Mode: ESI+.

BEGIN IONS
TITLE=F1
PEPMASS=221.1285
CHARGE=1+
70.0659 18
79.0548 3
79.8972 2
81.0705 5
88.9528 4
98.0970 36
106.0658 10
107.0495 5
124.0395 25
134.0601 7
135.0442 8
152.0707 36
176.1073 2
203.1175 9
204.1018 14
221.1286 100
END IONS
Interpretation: Composition C12H17N2O2+; not identified further.
Peak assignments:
70.0659 C4H8N+
79.0548 C6H7+
81.0705 C6H9+
98.0970 C6H12N+
106.0658 C7H8N+
107.0495 C7H7O+
124.0395 C6H6NO2+
134.0601 C8H8NO+
135.0442 C8H7O2+
152.0707 C8H10NO2+
176.1073 C11H14NO+
203.1175 C12H15N2O+
204.1018 C12H14NO2+
221.1286 C12H17N2O2+ (precursor)

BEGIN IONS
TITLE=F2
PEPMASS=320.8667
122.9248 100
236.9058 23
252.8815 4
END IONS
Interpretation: Unassigned.

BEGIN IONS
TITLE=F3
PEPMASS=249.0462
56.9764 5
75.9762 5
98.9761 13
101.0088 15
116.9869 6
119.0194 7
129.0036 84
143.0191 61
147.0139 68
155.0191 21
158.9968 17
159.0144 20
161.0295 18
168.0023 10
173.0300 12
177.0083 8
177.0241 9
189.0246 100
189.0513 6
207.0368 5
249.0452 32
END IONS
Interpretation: Not annotated.

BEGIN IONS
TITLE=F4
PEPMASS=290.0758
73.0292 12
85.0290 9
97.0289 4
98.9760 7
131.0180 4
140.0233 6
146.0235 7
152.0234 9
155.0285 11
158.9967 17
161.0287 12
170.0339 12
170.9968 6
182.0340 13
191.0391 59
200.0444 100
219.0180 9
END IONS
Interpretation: Unknown.

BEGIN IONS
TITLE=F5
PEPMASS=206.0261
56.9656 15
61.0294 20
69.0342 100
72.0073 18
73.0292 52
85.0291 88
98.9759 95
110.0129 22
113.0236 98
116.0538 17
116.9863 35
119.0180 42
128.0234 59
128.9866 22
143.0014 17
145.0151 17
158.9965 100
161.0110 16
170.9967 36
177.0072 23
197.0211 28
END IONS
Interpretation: Unassigned.

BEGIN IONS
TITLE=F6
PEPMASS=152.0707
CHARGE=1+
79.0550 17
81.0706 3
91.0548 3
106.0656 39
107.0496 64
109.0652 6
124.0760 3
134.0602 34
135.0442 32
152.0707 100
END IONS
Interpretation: Putatively Norepinephrine (C8H11NO3, [M+H-H2O]+): NCC(O)c1ccc(O)c(O)c1. Class: Phenols.
Peak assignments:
79.0550 C6H7+
81.0706 C6H9+
91.0548 C7H7+
106.0656 C7H8N+
107.0496 C7H7O+
109.0652 C7H9O+
124.0760 C7H10NO+
134.0602 C8H8NO+
135.0442 C8H7O2+
152.0707 C8H10NO2+ (precursor)

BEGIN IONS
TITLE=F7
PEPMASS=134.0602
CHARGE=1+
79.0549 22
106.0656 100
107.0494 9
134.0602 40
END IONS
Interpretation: Composition C8H8NO+; not identified further.
Structure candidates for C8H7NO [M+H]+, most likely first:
5-hydroxyindole, Oc1ccc2[nH]ccc2c1 10%
1-Benzofuran-5-amine, Nc1ccc2occc2c1 3%
other 87%
Peak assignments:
79.0549 C6H7+
106.0656 C7H8N+
107.0494 C7H7O+
134.0602 C8H8NO+ (precursor)

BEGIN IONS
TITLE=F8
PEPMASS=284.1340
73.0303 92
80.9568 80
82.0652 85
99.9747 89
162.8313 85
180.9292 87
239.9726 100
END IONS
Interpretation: Unknown.

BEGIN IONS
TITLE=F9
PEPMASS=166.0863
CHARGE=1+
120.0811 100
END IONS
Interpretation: [M+H]+ of Phenylalanine (C9H11NO2); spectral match. NC(Cc1ccccc1)C(=O)O. Class: Carboxylic acids and derivatives.
Peak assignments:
120.0811 C8H10N+

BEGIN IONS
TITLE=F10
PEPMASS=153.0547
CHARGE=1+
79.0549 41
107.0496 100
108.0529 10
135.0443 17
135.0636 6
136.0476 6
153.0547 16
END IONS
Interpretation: Composition C8H9O3+; not identified further.
Peak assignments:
79.0549 C6H7+
107.0496 C7H7O+
135.0443 C8H7O2+
153.0547 C8H9O3+ (precursor)

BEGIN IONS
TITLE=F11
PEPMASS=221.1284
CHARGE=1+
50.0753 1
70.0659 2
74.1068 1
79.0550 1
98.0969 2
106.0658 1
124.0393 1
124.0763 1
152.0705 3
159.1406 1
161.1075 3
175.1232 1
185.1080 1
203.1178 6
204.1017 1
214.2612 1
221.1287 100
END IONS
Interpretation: Ion C12H17N2O2+, likely [M+H]+ of C12H16N2O2; structure open.
Peak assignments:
70.0659 C4H8N+
79.0550 C6H7+
98.0969 C6H12N+
106.0658 C7H8N+
124.0393 C6H6NO2+
124.0763 C7H10NO+
152.0705 C8H10NO2+
161.1075 C10H13N2+
175.1232 C11H15N2+
185.1080 C12H13N2+
203.1178 C12H15N2O+
204.1017 C12H14NO2+
221.1287 C12H17N2O2+ (precursor)

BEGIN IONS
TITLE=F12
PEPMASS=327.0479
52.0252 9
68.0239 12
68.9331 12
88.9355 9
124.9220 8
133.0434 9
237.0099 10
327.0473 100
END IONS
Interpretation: Not annotated.

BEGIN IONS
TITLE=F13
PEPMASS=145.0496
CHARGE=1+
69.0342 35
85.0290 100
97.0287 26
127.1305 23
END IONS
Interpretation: Composition C6H9O4+; not identified further.
Peak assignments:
69.0342 C4H5O+
85.0290 C4H5O2+
97.0287 C5H5O2+

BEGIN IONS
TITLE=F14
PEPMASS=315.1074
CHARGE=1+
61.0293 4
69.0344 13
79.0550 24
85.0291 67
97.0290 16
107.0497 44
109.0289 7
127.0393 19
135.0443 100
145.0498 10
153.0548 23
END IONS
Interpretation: Composition C14H19O8+; not identified further. Class: Organooxygen compounds.
Peak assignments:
61.0293 C2H5O2+
69.0344 C4H5O+
79.0550 C6H7+
85.0291 C4H5O2+
97.0290 C5H5O2+
107.0497 C7H7O+
109.0289 C6H5O2+
127.0393 C6H7O3+
135.0443 C8H7O2+
145.0498 C6H9O4+
153.0548 C8H9O3+

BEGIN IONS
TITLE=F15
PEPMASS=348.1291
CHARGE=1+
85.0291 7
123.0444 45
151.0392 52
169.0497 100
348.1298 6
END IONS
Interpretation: Composition C14H22NO9+; not identified further. Class: Organooxygen compounds.
Peak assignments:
85.0291 C4H5O2+
123.0444 C7H7O2+
151.0392 C8H7O3+
169.0497 C8H9O4+
348.1298 C14H22NO9+ (precursor)

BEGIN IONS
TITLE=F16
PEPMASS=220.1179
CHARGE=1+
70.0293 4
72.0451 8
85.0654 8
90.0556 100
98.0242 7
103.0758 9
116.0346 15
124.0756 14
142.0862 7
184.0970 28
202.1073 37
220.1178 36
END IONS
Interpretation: Neutral formula C9H17NO5 ([M+H]+); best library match pantothenic acid, SMILES CC(C)(CO)C(O)C(=O)NCCC(=O)O. Belongs to Organic oxygen compounds / Organooxygen compounds.
Peak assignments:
70.0293 C3H4NO+
72.0451 C3H6NO+
85.0654 C5H9O+
90.0556 C3H8NO2+
98.0242 C4H4NO2+
103.0758 C5H11O2+ from *C(O)C(C)(C)CO
116.0346 C4H6NO3+ from *C(=O)NCCC(=O)O
124.0756 C7H10NO+
142.0862 C7H12NO2+
184.0970 C9H14NO3+
202.1073 C9H16NO4+
220.1178 C9H18NO5+ (precursor)

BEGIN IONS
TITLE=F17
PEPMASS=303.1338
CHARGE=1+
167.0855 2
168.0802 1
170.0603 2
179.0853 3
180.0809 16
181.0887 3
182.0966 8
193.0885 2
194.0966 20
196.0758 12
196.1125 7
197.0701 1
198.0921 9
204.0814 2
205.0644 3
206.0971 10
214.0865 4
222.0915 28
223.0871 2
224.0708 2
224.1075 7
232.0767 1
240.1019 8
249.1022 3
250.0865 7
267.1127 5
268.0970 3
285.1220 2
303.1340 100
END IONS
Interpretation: Ion C16H19N2O4+, likely [M+H]+ of C16H18N2O4; structure open.
Peak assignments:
167.0855 C13H11+
168.0802 C12H10N+
170.0603 C11H8NO+
179.0853 C14H11+
180.0809 C13H10N+
181.0887 C13H11N+•
182.0966 C13H12N+
194.0966 C14H12N+
196.0758 C13H10NO+
196.1125 C14H14N+
198.0921 C13H12NO+
204.0814 C15H10N+
205.0644 C15H9O+
206.0971 C15H12N+
214.0865 C13H12NO2+
222.0915 C15H12NO+
223.0871 C14H11N2O+
224.0708 C14H10NO2+
224.1075 C15H14NO+
232.0767 C16H10NO+
240.1019 C15H14NO2+
249.1022 C16H13N2O+
250.0865 C16H12NO2+
267.1127 C16H15N2O2+
268.0970 C16H14NO3+
303.1340 C16H19N2O4+ (precursor)

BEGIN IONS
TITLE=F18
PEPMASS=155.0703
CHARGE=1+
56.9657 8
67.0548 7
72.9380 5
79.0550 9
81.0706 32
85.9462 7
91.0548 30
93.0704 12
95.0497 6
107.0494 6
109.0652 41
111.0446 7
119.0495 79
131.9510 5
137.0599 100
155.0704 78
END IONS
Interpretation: Composition C8H11O3+; not identified further.
Peak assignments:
67.0548 C5H7+
79.0550 C6H7+
81.0706 C6H9+
91.0548 C7H7+
93.0704 C7H9+
95.0497 C6H7O+
107.0494 C7H7O+
109.0652 C7H9O+
111.0446 C6H7O2+
119.0495 C8H7O+
137.0599 C8H9O2+
155.0704 C8H11O3+ (precursor)
